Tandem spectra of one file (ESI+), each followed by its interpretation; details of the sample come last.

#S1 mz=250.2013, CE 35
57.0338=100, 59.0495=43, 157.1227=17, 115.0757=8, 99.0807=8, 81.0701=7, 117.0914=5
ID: Main product ions: 59.0495 C3H7O+, 57.0338 C3H5O+. Ion formula probably C12H28NO4+. RT = 3.4 min

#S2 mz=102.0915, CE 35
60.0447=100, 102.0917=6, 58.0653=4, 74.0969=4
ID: Peaks explained: 74.0969 C4H12N+, 60.0447 C2H6NO+, 58.0653 C3H8N+. The ion is C5H12NO+. May be an in-source fragment. RT = 3.3 min

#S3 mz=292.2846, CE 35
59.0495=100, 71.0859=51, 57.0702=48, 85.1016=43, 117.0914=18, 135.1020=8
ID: Main product ions: 71.0859 C5H11+, 59.0495 C3H7O+, 57.0702 C4H9+. Ion C16H38NO3+, likely [M+NH4]+ of C16H34O3; structure open. RT = 3.3 min

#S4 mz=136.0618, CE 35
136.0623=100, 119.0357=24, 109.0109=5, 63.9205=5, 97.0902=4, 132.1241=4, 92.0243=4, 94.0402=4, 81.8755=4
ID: Fragments: 119.0357 C5H3N4+, 94.0402 C4H4N3+, 92.0243 C4H2N3+. The ion is C5H6N5+. Class: Imidazopyrimidines. RT = 3.3 min

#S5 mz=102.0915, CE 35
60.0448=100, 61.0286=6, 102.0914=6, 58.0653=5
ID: Assigned ions: 60.0448 C2H6NO+, 58.0653 C3H8N+. The ion is C5H12NO+. May be an in-source fragment. RT = 3.4 min

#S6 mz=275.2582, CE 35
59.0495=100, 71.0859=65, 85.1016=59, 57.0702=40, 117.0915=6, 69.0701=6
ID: Ion C16H35O3+, likely [M+H]+ of C16H34O3; structure open. RT = 3.4 min.
Chance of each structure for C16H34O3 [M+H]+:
- 1-(1-decoxypropan-2-yloxy)propan-2-ol, CCCCCCCCCCOCC(C)OCC(C)O 0.11
- CC(C)CCCC(C)CCOCC(C)OCC(C)O (in silico) 0.08
- something else 0.81

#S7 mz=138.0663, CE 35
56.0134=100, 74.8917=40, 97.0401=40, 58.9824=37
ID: Fragment formulas: 97.0401 C4H5N2O+, 56.0134 C2H2NO+. The ion is C6H8N3O+. RT = 3.3 min

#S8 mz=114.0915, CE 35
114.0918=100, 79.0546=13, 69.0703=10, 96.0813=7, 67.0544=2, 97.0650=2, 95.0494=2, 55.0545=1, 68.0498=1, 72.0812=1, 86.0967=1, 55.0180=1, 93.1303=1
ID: The ion is C6H12NO+. RT = 3.4 min

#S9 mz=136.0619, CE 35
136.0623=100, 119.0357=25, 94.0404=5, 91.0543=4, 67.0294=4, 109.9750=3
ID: Main product ions: 119.0357 C5H3N4+, 94.0404 C4H4N3+, 67.0294 C3H3N2+. The ion is C5H6N5+. Class: Imidazopyrimidines. RT = 3.4 min

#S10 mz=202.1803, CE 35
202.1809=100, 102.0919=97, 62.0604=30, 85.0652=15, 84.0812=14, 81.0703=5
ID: Assigned ions: 102.0919 C5H12NO+, 85.0652 C5H9O+, 62.0604 C2H8NO+. Neutral formula C11H23NO2 ([M+H]+); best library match 4-Hydroxy-1-(2-hydroxyethyl)-2,2,6,6-tetramethylpiperidine, SMILES CC1(C)CC(O)CC(C)(C)N1CCO. RT = 3.3 min

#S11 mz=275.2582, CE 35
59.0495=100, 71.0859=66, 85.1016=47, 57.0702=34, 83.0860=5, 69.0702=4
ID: Ion C16H35O3+, likely [M+H]+ of C16H34O3; structure open. RT = 3.3 min.
Chance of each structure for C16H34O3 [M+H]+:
- 1-(1-decoxypropan-2-yloxy)propan-2-ol, CCCCCCCCCCOCC(C)OCC(C)O 0.11
- CC(C)CCCC(C)CCOCC(C)OCC(C)O (in silico) 0.08
- something else 0.81

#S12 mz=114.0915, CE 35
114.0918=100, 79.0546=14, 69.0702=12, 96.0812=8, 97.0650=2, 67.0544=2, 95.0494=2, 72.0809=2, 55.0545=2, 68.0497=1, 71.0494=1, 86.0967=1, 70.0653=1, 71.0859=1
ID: Main product ions: 97.0650 C6H9O+, 96.0812 C6H10N+, 79.0546 C6H7+, 72.0809 C4H10N+, 69.0702 C5H9+, 67.0544 C5H7+. The ion is C6H12NO+. RT = 3.5 min

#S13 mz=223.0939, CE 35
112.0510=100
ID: The ion is C8H11N6O2+. Class: Diazines. RT = 3.3 min

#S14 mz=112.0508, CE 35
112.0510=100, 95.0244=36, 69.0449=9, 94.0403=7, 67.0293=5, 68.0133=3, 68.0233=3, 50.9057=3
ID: Main product ions: 95.0244 C4H3N2O+, 94.0403 C4H4N3+, 69.0449 C3H5N2+, 68.0133 C3H2NO+, 67.0293 C3H3N2+. [M+H]+, C4H5N3O, N=c1ccnc(O)[nH]1, Cytosine [level 2]. Class: Organoheterocyclic compounds > Diazines. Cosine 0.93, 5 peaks. RT = 3.4 min

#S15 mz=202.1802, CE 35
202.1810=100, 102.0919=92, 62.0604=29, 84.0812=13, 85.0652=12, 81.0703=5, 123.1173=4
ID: [M+H]+ of 4-Hydroxy-1-(2-hydroxyethyl)-2,2,6,6-tetramethylpiperidine (C11H23NO2); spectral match. CC1(C)CC(O)CC(C)(C)N1CCO A positional isomer or stereoisomer could give the same spectrum. RT = 3.4 min

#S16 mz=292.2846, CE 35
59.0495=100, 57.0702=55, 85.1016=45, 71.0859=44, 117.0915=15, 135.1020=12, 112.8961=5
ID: Ion C16H38NO3+, likely [M+NH4]+ of C16H34O3; structure open. RT = 3.4 min

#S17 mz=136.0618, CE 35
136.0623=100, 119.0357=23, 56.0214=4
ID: The ion is C5H6N5+. RT = 3.4 min

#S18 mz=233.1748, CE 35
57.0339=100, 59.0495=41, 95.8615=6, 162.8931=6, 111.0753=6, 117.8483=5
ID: Fragment formulas: 59.0495 C3H7O+, 57.0339 C3H5O+. The ion is C12H25O4+. RT = 3.3 min.
Chance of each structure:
- Tetrapropylene glycol, CC(O)COC(C)COC(C)COC(C)CO as [M+H-H2O]+ 0.06
- 3-[3-(3-prop-2-enoxypropoxy)propoxy]propan-1-ol, C=CCOCCCOCCCOCCCO as [M+H]+ 0.06
- CC=COC(C)COCC(C)OCC(C)O as [M+H]+ (in silico) 0.03
- something else 0.85

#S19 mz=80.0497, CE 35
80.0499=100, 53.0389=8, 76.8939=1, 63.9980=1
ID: The ion is C5H6N+. May be an in-source fragment. RT = 3.3 min

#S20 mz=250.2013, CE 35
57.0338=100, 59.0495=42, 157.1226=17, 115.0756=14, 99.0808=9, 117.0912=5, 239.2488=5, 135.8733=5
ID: Peaks explained: 157.1226 C9H17O2+, 115.0756 C6H11O2+, 59.0495 C3H7O+, 57.0338 C3H5O+. Ion formula probably C12H28NO4+. RT = 3.3 min

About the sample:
Organism: Vibrio cholerae
Acquired on: Thermo Fusion Orbitrap
This injection: method: hilic pos; genotype: wild type; material: bacterial cells; strain: N16961 background; sample source: Bacterial origin
Study: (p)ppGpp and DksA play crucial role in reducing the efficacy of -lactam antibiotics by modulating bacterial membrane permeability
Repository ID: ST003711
